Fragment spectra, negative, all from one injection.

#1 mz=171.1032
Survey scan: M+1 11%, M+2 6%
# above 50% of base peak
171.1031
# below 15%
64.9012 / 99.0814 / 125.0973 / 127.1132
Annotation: Composition C9H15O3-; not identified further. It comes off at 6.7 min. CE 40.

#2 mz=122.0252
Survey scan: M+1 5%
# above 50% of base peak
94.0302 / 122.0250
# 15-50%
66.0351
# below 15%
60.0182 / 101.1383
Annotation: Likely formula C6H5NO2 ([M-H]-, ion C6H4NO2-). It comes off at 8.6 min. CE 40.
Candidates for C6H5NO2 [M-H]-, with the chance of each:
1H-pyrrole-2,5-dicarbaldehyde, O=Cc1ccc(C=O)[nH]1 11%
1H-pyrrole-2,4-dicarbaldehyde, O=Cc1c[nH]c(C=O)c1 11%
1H-pyrrole-2,3-dicarbaldehyde, O=Cc1cc[nH]c1C=O 4%
none of these 74%

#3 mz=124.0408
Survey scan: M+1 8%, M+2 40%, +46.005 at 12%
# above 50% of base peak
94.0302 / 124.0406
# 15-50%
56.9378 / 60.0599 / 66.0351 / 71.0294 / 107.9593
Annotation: Likely formula C6H7NO2 ([M-H]-, ion C6H6NO2-). It comes off at 6.4 min. CE 40.
Candidates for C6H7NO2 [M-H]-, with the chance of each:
5-(hydroxymethyl)-1H-pyrrole-2-carbaldehyde, O=Cc1ccc(CO)[nH]1 15%
3-Hydroxypyridine-2-methanol, OCc1ncccc1O 5%
none of these 80%

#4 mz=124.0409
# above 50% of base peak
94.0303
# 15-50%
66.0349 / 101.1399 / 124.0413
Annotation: Likely formula C6H7NO2 ([M-H]-, ion C6H6NO2-). Likely class: Organooxygen compounds. It comes off at 7.5 min. CE 40.
Candidates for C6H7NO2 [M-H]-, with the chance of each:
5-(hydroxymethyl)-1H-pyrrole-2-carbaldehyde, O=Cc1ccc(CO)[nH]1 17%
4-(hydroxymethyl)-1H-pyrrole-2-carbaldehyde, O=Cc1cc(CO)c[nH]1 16%
3-(hydroxymethyl)-1H-pyrrole-2-carbaldehyde, O=Cc1[nH]ccc1CO 5%
4-(hydroxymethyl)-1H-pyrrole-3-carbaldehyde, O=Cc1c[nH]cc1CO 3%
none of these 59%

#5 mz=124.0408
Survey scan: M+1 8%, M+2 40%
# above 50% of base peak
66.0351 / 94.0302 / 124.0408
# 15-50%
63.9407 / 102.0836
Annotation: Likely formula C6H7NO2 ([M-H]-, ion C6H6NO2-). It comes off at 7.0 min. CE 40.
Candidates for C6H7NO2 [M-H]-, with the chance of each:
5-(hydroxymethyl)-1H-pyrrole-2-carbaldehyde, O=Cc1ccc(CO)[nH]1 12%
3-Hydroxypyridine-2-methanol, OCc1ncccc1O 5%
none of these 83%

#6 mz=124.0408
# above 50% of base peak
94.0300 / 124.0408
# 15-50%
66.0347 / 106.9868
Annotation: Likely formula C6H7NO2 ([M-H]-, ion C6H6NO2-). Likely class: Organooxygen compounds. It comes off at 6.9 min. CE 40.
Candidates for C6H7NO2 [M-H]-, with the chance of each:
5-(hydroxymethyl)-1H-pyrrole-2-carbaldehyde, O=Cc1ccc(CO)[nH]1 11%
4-(hydroxymethyl)-1H-pyrrole-2-carbaldehyde, O=Cc1cc(CO)c[nH]1 11%
3-(hydroxymethyl)-1H-pyrrole-2-carbaldehyde, O=Cc1[nH]ccc1CO 5%
none of these 73%

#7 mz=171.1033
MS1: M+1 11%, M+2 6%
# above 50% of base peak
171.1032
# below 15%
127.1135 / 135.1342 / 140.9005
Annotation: Composition C9H15O3-; not identified further. It comes off at 6.5 min. CE 40.

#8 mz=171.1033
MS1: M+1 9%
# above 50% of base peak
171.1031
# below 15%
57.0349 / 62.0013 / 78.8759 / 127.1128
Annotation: Composition C9H15O3-; not identified further. It comes off at 7.4 min. CE 40.

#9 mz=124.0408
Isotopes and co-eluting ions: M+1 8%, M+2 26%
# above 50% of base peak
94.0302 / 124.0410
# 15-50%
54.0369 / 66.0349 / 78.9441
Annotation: Likely formula C6H7NO2 ([M-H]-, ion C6H6NO2-). It comes off at 6.5 min. CE 40.
Candidates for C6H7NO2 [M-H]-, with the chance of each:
5-(hydroxymethyl)-1H-pyrrole-2-carbaldehyde, O=Cc1ccc(CO)[nH]1 11%
3-Hydroxypyridine-2-methanol, OCc1ncccc1O 4%
none of these 85%

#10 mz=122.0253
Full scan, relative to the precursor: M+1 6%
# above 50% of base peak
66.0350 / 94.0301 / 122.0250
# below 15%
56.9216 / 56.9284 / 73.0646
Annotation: Likely formula C6H5NO2 ([M-H]-, ion C6H4NO2-). It comes off at 9.5 min. CE 40.
Candidates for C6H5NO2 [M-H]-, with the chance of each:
3-hydroxypyridine-2-carbaldehyde, O=Cc1ncccc1O 11%
4-oxo-1H-pyridine-2-carbaldehyde, O=Cc1cc(=O)cc[nH]1 5%
2-oxo-2-(1H-pyrrol-2-yl)acetaldehyde, O=CC(=O)c1ccc[nH]1 3%
none of these 81%

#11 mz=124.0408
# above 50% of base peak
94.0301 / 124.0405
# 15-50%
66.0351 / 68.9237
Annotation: Likely formula C6H7NO2 ([M-H]-, ion C6H6NO2-). It comes off at 7.9 min. CE 40.
Candidates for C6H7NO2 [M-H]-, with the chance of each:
5-(hydroxymethyl)-1H-pyrrole-2-carbaldehyde, O=Cc1ccc(CO)[nH]1 10%
2-hydroxy-1-(1H-pyrrol-2-yl)ethanone, O=C(CO)c1ccc[nH]1 (in silico) 6%
6-(hydroxymethyl)pyridin-3-ol, OCc1ccc(O)cn1 4%
none of these 80%

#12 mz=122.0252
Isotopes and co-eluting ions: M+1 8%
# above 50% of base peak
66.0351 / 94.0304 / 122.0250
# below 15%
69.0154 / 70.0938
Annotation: Likely formula C6H5NO2 ([M-H]-, ion C6H4NO2-). It comes off at 9.2 min. CE 40.
Candidates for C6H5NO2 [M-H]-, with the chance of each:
3-hydroxypyridine-2-carbaldehyde, O=Cc1ncccc1O 11%
4-oxo-1H-pyridine-2-carbaldehyde, O=Cc1cc(=O)cc[nH]1 6%
none of these 83%

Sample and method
Sample origin: Mus musculus
MS platform: Thermo Q Exactive HF hybrid Orbitrap
Preparation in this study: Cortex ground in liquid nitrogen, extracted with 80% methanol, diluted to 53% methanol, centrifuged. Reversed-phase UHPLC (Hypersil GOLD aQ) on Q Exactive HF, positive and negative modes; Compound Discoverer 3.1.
Sample metadata: material: anterior cingulate cortex; genotype: Shank3b knockout; sample source: Anterior Cingulate Cortex; treatment: KO; chromatography: Reversed phase; Thermo Hypersil GOLD aQ (100 x 2.1mm,1.9um)
Title: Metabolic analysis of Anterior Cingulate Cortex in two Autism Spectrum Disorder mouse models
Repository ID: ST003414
